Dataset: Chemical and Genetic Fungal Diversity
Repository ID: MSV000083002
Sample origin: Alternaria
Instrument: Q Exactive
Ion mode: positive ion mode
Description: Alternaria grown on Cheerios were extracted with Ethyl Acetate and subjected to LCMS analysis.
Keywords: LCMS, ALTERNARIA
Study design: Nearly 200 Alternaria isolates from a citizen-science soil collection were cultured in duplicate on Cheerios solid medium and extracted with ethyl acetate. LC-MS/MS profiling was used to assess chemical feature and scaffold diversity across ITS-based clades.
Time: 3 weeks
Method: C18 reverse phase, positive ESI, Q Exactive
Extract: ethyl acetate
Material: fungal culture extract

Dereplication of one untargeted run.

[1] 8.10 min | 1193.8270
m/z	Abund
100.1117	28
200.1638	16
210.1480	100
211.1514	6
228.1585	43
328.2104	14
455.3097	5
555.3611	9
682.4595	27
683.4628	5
No annotation.

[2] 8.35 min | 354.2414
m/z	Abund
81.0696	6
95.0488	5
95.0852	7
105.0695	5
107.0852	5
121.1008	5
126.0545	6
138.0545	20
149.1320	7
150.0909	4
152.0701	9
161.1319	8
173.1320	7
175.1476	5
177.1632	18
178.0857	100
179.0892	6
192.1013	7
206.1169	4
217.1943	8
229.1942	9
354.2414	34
The ion is C23H32NO2+. Estimated probability 0.93.
Annotated peaks: 81.0696 C6H9+; 95.0488 C6H7O+; 95.0852 C7H11+; 105.0695 C8H9+; 107.0852 C8H11+; 126.0545 C6H8NO2+; 138.0545 C7H8NO2+; 149.1320 C11H17+; 150.0909 C9H12NO+; 152.0701 C8H10NO2+; 161.1319 C12H17+; 173.1320 C13H17+; 175.1476 C13H19+; 177.1632 C13H21+; 178.0857 C10H12NO2+; 192.1013 C11H14NO2+; 206.1169 C12H16NO2+; 217.1943 C16H25+; 229.1942 C17H25+; 354.2414 C23H32NO2+ (precursor)

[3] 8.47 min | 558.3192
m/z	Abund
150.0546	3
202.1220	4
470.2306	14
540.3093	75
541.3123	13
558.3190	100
Precursor ion composition C35H44NO5+; no structure assigned.
Annotated peaks: 150.0546 C8H8NO2+; 202.1220 C13H16NO+; 470.2306 C30H32NO4+; 540.3093 C35H42NO4+; 558.3190 C35H44NO5+ (precursor)

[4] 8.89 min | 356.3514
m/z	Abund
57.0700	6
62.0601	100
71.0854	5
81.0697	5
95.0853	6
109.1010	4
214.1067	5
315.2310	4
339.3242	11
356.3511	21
Fragments are those of a N-acylethanolamine. Mass fits NAE 20:0, C22H45NO2, as [M+H]+.
Annotated peaks: 57.0700 C4H9+; 62.0601 C2H8NO+; 71.0854 C5H11+; 81.0697 C6H9+; 95.0853 C7H11+; 109.1010 C8H13+; 339.3242 C22H43O2+; 356.3511 C22H46NO2+ (precursor)

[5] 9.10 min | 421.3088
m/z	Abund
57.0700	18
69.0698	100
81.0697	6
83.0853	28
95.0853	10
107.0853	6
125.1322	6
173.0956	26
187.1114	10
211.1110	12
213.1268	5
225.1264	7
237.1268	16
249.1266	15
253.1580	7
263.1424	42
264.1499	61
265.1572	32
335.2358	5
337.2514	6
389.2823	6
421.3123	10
Tentative composition C29H41O2+. Estimated probability 0.56.
Annotated peaks: 57.0700 C4H9+; 69.0698 C5H9+; 81.0697 C6H9+; 83.0853 C6H11+; 95.0853 C7H11+; 107.0853 C8H11+; 125.1322 C9H17+; 173.0956 C12H13O+; 187.1114 C13H15O+; 211.1110 C15H15O+; 213.1268 C15H17O+; 225.1264 C16H17O+; 237.1268 C17H17O+; 249.1266 C18H17O+; 253.1580 C18H21O+; 263.1424 C19H19O+; 264.1499 C19H20O+•; 265.1572 C19H21O+; 335.2358 C24H31O+; 337.2514 C24H33O+; 389.2823 C28H37O+; 421.3123 C29H41O2+ (precursor)

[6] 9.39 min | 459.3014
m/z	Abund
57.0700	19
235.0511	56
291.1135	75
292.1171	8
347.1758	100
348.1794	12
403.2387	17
C28H44O3P+; most likely C28H43O3P as [M+H]+. No structure assigned. Class: Benzene and substituted derivatives. Estimated probability 0.91.
Annotated peaks: 57.0700 C4H9+; 235.0511 C12H12O3P+; 291.1135 C16H20O3P+; 347.1758 C20H28O3P+; 403.2387 C24H36O3P+
Ranked candidates for C28H43O3P [M+H]+: 49% bis(2,4-ditert-butylphenyl) hydrogen phosphite, CC(C)(C)c1ccc(OP(O)Oc2ccc(C(C)(C)C)cc2C(C)(C)C)c(C(C)(C)C)c1; 3% bis(3,5-ditert-butylphenyl) hydrogen phosphite, CC(C)(C)c1cc(OP(O)Oc2cc(C(C)(C)C)cc(C(C)(C)C)c2)cc(C(C)(C)C)c1; 3% bis(3,4-ditert-butylphenyl) hydrogen phosphite, CC(C)(C)c1ccc(OP(O)Oc2ccc(C(C)(C)C)c(C(C)(C)C)c2)cc1C(C)(C)C; 45% something else

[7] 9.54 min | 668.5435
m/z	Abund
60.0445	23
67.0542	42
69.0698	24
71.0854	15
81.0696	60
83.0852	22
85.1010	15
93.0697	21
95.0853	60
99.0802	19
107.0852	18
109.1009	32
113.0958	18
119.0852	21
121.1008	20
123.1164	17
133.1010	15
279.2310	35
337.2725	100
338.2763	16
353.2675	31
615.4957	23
The ion is C39H74NO7+. Estimated probability 0.99.
Annotated peaks: 67.0542 C5H7+; 69.0698 C5H9+; 71.0854 C5H11+; 81.0696 C6H9+; 83.0852 C6H11+; 85.1010 C6H13+; 93.0697 C7H9+; 95.0853 C7H11+; 99.0802 C6H11O+; 107.0852 C8H11+; 109.1009 C8H13+; 113.0958 C7H13O+; 119.0852 C9H11+; 123.1164 C9H15+; 133.1010 C10H13+; 279.2310 C18H31O2+; 337.2725 C21H37O3+; 353.2675 C21H37O4+; 615.4957 C39H67O5+

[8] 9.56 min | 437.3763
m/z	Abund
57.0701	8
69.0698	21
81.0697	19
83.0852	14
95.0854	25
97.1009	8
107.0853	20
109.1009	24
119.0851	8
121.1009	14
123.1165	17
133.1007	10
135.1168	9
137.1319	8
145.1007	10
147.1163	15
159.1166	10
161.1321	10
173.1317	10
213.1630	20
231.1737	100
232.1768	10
The ion is C31H49O+. Estimated probability 0.99.
Annotated peaks: 57.0701 C4H9+; 69.0698 C5H9+; 81.0697 C6H9+; 83.0852 C6H11+; 95.0854 C7H11+; 97.1009 C7H13+; 107.0853 C8H11+; 109.1009 C8H13+; 119.0851 C9H11+; 123.1165 C9H15+; 133.1007 C10H13+; 135.1168 C10H15+; 137.1319 C10H17+; 145.1007 C11H13+; 147.1163 C11H15+; 159.1166 C12H15+; 161.1321 C12H17+; 173.1317 C13H17+; 213.1630 C16H21+; 231.1737 C16H23O+
